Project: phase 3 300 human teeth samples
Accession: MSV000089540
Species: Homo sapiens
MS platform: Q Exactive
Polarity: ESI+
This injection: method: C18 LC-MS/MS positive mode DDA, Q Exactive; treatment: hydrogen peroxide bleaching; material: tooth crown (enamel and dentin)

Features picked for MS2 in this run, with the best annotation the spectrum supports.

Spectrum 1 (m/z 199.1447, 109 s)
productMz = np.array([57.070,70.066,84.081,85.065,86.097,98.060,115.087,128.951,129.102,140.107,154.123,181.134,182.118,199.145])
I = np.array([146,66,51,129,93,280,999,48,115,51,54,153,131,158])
ann = ["C4H9+","C4H8N+","C5H10N+","C5H9O+","C5H12N+","C5H8NO+","C5H11N2O+ (loss of C5H8O)","","C6H13N2O+ (loss of C4H6O)","C8H14NO+ (loss of C2H5NO)","C9H16NO+ (loss of CH3NO)","C10H17N2O+ (loss of H2O)","C10H16NO2+ (loss of NH3)","C10H19N2O2+ precursor"]
-> Ion formula C10H19N2O2+; adduct and structure open.

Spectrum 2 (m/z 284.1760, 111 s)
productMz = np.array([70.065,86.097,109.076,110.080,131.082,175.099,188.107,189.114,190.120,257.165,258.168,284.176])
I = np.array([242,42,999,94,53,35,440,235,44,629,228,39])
ann = ["C4H8N+","C5H12N+","C6H9N2+","","","","C12H14NO+ (loss of C5H8N2)","","","C16H21N2O+ (loss of HCN)","","C17H22N3O+ precursor"]
-> Ion formula C17H22N3O+; adduct and structure open.

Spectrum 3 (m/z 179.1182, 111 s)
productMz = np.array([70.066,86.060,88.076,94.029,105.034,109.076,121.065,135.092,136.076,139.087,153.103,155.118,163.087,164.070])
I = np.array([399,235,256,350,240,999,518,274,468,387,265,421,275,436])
ann = ["C4H8N+","C4H8NO+ (loss of C6H7N)","C4H10NO+ (loss of C6H5N)","C5H4NO+ (loss of C5H11N)","C7H5O+ (loss of C3H10N2)","C6H9N2+ (loss of C4H6O)","C8H9O+ (loss of C2H6N2)","C8H11N2+ (loss of C2H4O)","C8H10NO+ (loss of C2H5N)","C7H11N2O+ (loss of C3H4)","C8H13N2O+ (loss of C2H2)","","C9H11N2O+ (loss of CH4)",""]
-> Ion formula probably C10H15N2O+.
